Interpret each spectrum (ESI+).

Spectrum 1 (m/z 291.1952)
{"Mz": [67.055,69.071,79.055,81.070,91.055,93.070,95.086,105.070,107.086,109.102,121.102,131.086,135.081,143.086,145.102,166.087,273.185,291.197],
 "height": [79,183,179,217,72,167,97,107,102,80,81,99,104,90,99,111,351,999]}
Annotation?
Assigned ions: 273.185 C18H25O2+, 81.070 C6H9+, 79.055 C6H7+. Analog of 8-[3-oxo-2-[(E)-pent-2-enyl]cyclopenten-1-yl]octanoic acid (CCC=CCC1=C(CCCCCCCC(=O)O)CCC1=O); mass difference -2.0157, -H2. Likely C18H26O3, observed as [M+H]+. The scaffold is a hypothesis. Retention time: 205 s.

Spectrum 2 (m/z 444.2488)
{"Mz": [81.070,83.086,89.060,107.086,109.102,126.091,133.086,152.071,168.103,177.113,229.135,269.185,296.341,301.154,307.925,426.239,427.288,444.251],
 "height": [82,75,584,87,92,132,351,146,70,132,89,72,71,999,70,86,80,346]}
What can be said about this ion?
Fragment formulas: 301.154 C17H21N2O3+, 152.071 C8H10NO2+, 126.091 C7H12NO+. Ion formula C24H34N3O5+; adduct and structure open. Retention time: 204 s.

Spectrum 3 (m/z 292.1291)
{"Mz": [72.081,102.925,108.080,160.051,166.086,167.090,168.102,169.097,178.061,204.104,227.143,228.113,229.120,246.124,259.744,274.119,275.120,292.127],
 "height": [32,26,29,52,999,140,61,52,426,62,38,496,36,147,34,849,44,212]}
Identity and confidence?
Main product ions: 274.119 C14H16N3O3+, 246.124 C13H16N3O2+, 228.113 C13H14N3O+, 178.061 C8H8N3O2+, 168.102 C9H14NO2+, 166.086 C9H12NO2+. C14H18N3O4+; most likely C14H17N3O4 as [M+H]+. No structure assigned. Retention time: 181 s.

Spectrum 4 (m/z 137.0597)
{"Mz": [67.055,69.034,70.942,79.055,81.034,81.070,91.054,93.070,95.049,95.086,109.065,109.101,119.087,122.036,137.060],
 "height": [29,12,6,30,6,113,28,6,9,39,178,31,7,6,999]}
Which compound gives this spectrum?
Peaks explained: 109.065 C7H9O+, 81.070 C6H9+. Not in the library, but it fragments like Hydroquinone (Oc1ccc(O)cc1) offset by +26.0157 = +C2H2. Formula C8H8O2, [M+H]+. Reads as C2H2 more (two carbons and a double bond). Treat the relationship as a lead only. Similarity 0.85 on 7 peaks. Retention time: 244 s.

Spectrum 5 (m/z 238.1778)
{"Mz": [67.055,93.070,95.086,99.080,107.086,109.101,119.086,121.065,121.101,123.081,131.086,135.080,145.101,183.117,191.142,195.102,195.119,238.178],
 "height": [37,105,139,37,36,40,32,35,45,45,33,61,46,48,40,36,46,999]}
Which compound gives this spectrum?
Ion formula C12H25NNaO2+; adduct and structure open. This ion alone may not settle the call. Retention time: 242 s.

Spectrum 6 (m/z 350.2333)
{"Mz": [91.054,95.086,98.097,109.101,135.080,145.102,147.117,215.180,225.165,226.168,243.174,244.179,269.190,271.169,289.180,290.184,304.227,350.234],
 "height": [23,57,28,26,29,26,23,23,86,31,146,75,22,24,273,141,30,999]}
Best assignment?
Fragment formulas: 289.180 C18H25O3+, 243.174 C17H23O+, 225.165 C17H21+, 95.086 C7H11+. Ion formula C20H32NO4+; adduct and structure open. Retention time: 193 s.
Possible structures (probability): Gibberellin A12, C=C1CC23CC1CCC2C1(C)CCCC(C)(C(=O)O)C1C3C(=O)O as [M+NH4]+: 0.07; CC1C(O)CCC2(C)C3CCC(=CC(=O)OCCN)CC3C(=O)CC12 as [M+H]+: 0.06; none of these: 0.87

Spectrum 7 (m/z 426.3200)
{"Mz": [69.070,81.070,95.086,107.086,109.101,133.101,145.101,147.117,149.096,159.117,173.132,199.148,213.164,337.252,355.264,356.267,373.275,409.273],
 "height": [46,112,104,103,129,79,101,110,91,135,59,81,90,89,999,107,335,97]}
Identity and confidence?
Peaks explained: 373.275 C24H37O3+, 355.264 C24H35O2+, 159.117 C12H15+, 109.101 C8H13+. C24H44NO5+; most likely C24H40O5 as [M+NH4]+. No structure assigned. Likely class: Steroids and steroid derivatives. Retention time: 296 s.

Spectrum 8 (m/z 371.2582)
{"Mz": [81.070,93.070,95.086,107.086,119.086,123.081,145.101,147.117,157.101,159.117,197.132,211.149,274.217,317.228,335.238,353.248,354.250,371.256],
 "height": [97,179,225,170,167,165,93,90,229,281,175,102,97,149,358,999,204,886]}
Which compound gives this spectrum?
Main product ions: 353.248 C24H33O2+, 335.238 C24H31O+. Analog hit: 3a,4b,7a-trihydroxy-5b-cholanoic acid | CC(CCC(=O)O)C1CCC2C3C(O)CC4C(O)C(O)CCC4(C)C3CCC12C | [M+H-2H2O]+ | delta -2.0157 | -H2. That gives C24H35O3+. The formula is firmer than the structure. Retention time: 218 s.

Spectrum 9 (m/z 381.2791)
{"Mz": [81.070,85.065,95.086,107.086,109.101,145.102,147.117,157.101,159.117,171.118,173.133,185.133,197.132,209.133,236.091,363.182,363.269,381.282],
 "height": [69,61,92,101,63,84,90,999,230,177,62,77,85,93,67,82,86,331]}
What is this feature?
Main product ions: 171.118 C13H15+, 159.117 C12H15+, 157.101 C12H13+, 107.086 C8H11+. Best ion formula, uncertain: C26H37O2+. Retention time: 222 s.

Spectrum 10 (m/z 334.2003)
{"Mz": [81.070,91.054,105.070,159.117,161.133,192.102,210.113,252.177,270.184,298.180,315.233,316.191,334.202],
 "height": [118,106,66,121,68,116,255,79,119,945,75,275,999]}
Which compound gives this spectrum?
Main product ions: 316.191 C19H26NO3+, 298.180 C19H24NO2+. C19H28NO4+; most likely C19H27NO4 as [M+H]+. No structure assigned. Retention time: 190 s.
Possible structures for C19H27NO4 [M+H]+ (probability): Drotebanol, COc1ccc2c(c1OC)C13CCN(C)C(C2)C1(O)CCC(O)C3: 0.31; none of these: 0.69

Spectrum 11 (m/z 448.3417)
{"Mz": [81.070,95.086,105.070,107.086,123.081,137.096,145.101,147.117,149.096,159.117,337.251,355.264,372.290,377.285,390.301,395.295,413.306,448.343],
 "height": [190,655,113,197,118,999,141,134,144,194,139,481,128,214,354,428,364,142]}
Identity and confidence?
Ion formula C27H46NO4+; adduct and structure open. Retention time: 250 s.

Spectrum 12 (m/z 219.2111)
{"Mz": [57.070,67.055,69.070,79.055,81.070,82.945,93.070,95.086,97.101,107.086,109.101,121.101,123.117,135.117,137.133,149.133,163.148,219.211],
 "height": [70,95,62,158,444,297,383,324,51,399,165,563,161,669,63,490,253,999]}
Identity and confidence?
Fragments: 149.133 C11H17+, 135.117 C10H15+, 121.101 C9H13+. Ion formula C16H27+; adduct and structure open. Retention time: 371 s.

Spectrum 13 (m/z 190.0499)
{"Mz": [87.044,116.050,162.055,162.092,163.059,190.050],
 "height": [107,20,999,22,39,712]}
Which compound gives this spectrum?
C10H8NO3+; most likely C10H7NO3 as [M+H]+. No structure assigned. Retention time: 186 s.
Possible structures for C10H7NO3 [M+H]+ (probability): Kynurenic acid, O=C(O)c1cc(=O)c2ccccc2[nH]1: 0.32; none of these: 0.68

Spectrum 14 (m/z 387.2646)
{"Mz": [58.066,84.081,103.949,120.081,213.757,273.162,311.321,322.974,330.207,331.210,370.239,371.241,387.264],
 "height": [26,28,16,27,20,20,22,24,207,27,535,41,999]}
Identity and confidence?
Main product ions: 370.239 C23H32NO3+, 330.207 C20H28NO3+. Best ion formula, uncertain: C23H35N2O3+. Retention time: 179 s.

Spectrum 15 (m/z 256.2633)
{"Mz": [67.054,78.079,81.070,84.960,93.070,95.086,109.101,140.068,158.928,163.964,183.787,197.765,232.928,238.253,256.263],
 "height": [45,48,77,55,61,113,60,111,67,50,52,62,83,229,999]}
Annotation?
Fragments: 238.253 C16H32N+, 95.086 C7H11+, 81.070 C6H9+. Ion formula C16H34NO+; adduct and structure open. Retention time: 338 s.

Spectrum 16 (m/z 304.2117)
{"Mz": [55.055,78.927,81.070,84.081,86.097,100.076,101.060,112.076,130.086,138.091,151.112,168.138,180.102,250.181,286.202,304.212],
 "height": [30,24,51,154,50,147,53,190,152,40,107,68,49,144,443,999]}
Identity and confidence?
Fragments: 286.202 C15H28NO4+, 130.086 C6H12NO2+, 112.076 C6H10NO+, 84.081 C5H10N+. C15H30NO5+; most likely C15H29NO5 as [M+H]+. No structure assigned. Retention time: 160 s.

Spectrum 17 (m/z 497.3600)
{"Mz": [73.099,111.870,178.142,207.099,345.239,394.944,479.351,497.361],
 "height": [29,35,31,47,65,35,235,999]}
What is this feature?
Fragment formulas: 479.351 C30H48NaO3+, 345.239 C20H34NaO3+, 207.099 C10H16NaO3+. C30H50NaO4+; most likely C30H50O4 as [M+Na]+. No structure assigned. Likely class: Prenol lipids. Retention time: 429 s.
Possible structures for C30H50O4 [M+Na]+ (probability): Isoiridogermanal, CC(C)=CCCC(C)=CCC(O)C(C)=CCCC1(C)C(CCCO)C(=C(C)C=O)CCC1(C)O: 0.08; CC(C)=CCCC(C)=CC(O)CC(C)=CCCC1(C)C(CCCO)C(=C(C)C=O)CCC1(C)O: 0.05; none of these: 0.87

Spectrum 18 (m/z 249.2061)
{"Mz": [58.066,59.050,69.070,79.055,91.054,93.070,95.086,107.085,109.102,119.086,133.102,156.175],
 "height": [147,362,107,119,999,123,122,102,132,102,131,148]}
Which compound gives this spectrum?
Main product ions: 133.102 C10H13+, 109.102 C8H13+, 95.086 C7H11+, 93.070 C7H9+, 91.054 C7H7+, 59.050 C3H7O+. Best ion formula, uncertain: C13H29O4+. Retention time: 280 s.
Possible structures for C13H28O4 [M+H]+ (probability): 4,4-bis(3-hydroxypropyl)heptane-1,5-diol, CCC(O)C(CCCO)(CCCO)CCCO: 0.13; 4,4-bis(3-hydroxypropyl)heptane-1,7-diol, OCCCC(CCCO)(CCCO)CCCO: 0.04; none of these: 0.83

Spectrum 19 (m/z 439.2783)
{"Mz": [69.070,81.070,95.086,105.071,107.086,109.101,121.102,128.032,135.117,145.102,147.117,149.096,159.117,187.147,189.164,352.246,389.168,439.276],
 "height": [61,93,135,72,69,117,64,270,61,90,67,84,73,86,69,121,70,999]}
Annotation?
C21H40N2NaO6+; most likely C21H40N2O6 as [M+Na]+. No structure assigned. Likely class: Carboxylic acids and derivatives. This ion alone may not settle the call. Retention time: 362 s.

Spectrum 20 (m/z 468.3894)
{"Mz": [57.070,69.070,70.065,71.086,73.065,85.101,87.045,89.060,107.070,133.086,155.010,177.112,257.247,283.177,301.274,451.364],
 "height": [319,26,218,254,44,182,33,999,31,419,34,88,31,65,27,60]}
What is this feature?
Main product ions: 71.086 C5H11+, 57.070 C4H9+. Ion formula C24H54NO7+; adduct and structure open. Likely class: Organooxygen compounds. Retention time: 426 s.

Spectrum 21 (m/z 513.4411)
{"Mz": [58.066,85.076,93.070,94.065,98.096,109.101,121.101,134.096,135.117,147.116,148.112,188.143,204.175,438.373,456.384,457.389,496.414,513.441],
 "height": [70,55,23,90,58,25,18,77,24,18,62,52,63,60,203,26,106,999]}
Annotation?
C33H57N2O2+; most likely C33H56N2O2 as [M+H]+. No structure assigned. Retention time: 298 s.

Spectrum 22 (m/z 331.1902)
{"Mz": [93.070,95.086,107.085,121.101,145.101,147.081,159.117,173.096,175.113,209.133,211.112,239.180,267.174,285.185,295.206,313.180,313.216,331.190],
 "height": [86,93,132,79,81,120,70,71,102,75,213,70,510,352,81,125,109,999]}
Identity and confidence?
Fragment formulas: 313.180 C20H25O3+, 285.185 C19H25O2+, 267.174 C19H23O+, 211.112 C15H15O+, 147.081 C10H11O+, 107.085 C8H11+. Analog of 7beta,18-Dihydroxykaurenolide (C=C1CC23CC1CCC2C1(C)CCCC2(CO)C(=O)OC(C21)C3O); mass difference -2.0157, -H2. Formula C20H26O4, [M+H]+. The formula is firmer than the structure. Retention time: 229 s.

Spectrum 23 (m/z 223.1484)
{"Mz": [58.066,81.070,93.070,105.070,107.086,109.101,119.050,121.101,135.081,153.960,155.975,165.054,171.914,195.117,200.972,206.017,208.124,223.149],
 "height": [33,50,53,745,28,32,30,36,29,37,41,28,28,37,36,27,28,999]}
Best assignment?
Main product ions: 105.070 C8H9+, 93.070 C7H9+, 81.070 C6H9+. Ion formula C17H19+; adduct and structure open. Retention time: 350 s.

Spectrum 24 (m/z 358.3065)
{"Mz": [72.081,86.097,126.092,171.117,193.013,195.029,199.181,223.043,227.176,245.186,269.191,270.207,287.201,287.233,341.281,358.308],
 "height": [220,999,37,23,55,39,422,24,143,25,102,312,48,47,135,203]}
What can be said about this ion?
Peaks explained: 270.207 C15H28NO3+, 199.181 C11H23N2O+, 86.097 C5H12N+, 72.081 C4H10N+. C19H40N3O3+; most likely C19H39N3O3 as [M+H]+. No structure assigned. Retention time: 182 s.
Possible structures for C19H39N3O3 [M+H]+ (probability): NCCCCNCCCNC(=O)CCCCCCCCCCC(=O)O (in silico): 0.14; none of these: 0.86

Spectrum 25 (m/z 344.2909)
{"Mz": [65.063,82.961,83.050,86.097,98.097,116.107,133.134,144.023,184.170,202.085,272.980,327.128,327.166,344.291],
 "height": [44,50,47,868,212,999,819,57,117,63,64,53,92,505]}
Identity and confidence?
Fragment formulas: 133.134 C6H17N2O+, 116.107 C6H14NO+, 86.097 C5H12N+. C18H38N3O3+; most likely C18H37N3O3 as [M+H]+. No structure assigned. Likely class: Carboxylic acids and derivatives. Retention time: 197 s.

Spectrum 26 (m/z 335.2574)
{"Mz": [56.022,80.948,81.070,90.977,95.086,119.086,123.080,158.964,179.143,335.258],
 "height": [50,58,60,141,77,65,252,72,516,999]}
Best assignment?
Ion formula C21H35O3+; adduct and structure open. Retention time: 444 s.

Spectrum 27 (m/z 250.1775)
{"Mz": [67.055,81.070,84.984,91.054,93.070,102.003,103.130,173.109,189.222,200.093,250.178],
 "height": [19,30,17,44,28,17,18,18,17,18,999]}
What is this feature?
Ion formula C13H25NNaO2+; adduct and structure open. This ion alone may not settle the call. Retention time: 282 s.

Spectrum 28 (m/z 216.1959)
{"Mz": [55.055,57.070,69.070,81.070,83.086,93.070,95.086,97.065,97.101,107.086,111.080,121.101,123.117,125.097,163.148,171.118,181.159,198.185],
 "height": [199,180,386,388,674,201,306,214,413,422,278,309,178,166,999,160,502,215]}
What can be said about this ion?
Main product ions: 181.159 C12H21O+, 163.148 C12H19+, 107.086 C8H11+, 97.101 C7H13+, 83.086 C6H11+, 81.070 C6H9+. Ion formula C12H26NO2+; adduct and structure open. Retention time: 242 s.

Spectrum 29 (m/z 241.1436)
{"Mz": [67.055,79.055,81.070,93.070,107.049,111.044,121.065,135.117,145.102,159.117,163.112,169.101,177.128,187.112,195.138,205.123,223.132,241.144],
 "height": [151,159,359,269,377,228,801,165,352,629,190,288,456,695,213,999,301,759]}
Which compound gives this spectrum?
Peaks explained: 205.123 C13H17O2+, 187.112 C13H15O+, 159.117 C12H15+, 121.065 C8H9O+. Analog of Isolactarorufin (CC1(C)CC2C(C1)C(C)(O)C13CC1(COC3=O)C2O); mass difference -26.0157, -C2H2. So [M+H]+ of C13H20O4. The link is tentative. Retention time: 178 s.

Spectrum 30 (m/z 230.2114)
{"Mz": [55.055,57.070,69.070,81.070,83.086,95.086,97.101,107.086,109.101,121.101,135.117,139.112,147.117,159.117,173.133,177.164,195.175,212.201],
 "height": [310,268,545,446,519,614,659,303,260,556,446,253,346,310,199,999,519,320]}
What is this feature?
Fragments: 177.164 C13H21+, 121.101 C9H13+, 97.101 C7H13+, 95.086 C7H11+. C13H28NO2+; most likely C13H27NO2 as [M+H]+. No structure assigned. Likely class: Fatty Acyls. Retention time: 266 s.
Possible structures for C13H27NO2 [M+H]+ (probability): NC(=O)CCCCCCCCCCCCO (in silico): 0.07; 13-amino-tridecanoic acid, NCCCCCCCCCCCCC(=O)O: 0.05; 12-aminotridecanoic acid, CC(N)CCCCCCCCCCC(=O)O: 0.05; none of these: 0.83

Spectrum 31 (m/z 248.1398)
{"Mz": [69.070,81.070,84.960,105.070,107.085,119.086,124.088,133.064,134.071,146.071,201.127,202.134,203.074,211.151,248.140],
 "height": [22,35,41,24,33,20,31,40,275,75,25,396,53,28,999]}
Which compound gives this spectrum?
Assigned ions: 202.134 C12H16N3+, 134.071 C7H8N3+. C13H18N3O2+; most likely C13H17N3O2 as [M+H]+. No structure assigned. Retention time: 183 s.
Possible structures for C13H17N3O2 [M+H]+ (probability): 2-(1H-benzimidazol-2-ylamino)-3-methylpentanoic acid, CCC(C)C(Nc1nc2ccccc2[nH]1)C(=O)O: 0.21; 2-(1H-benzimidazol-2-ylamino)-4-methylpentanoic acid, CC(C)CC(Nc1nc2ccccc2[nH]1)C(=O)O: 0.07; none of these: 0.72

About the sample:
Species: Rattus norvegicus
Acquired on: Q Exactive
Preparation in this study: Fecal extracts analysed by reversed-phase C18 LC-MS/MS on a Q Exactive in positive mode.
Sample: material: feces; treatment: prebiotic diet; setting: normal light-dark cycle
Data set: ONR Primary - Rat - fecal
Keywords: ONR, Stool, metabolomics, sleep, GNPS
Repository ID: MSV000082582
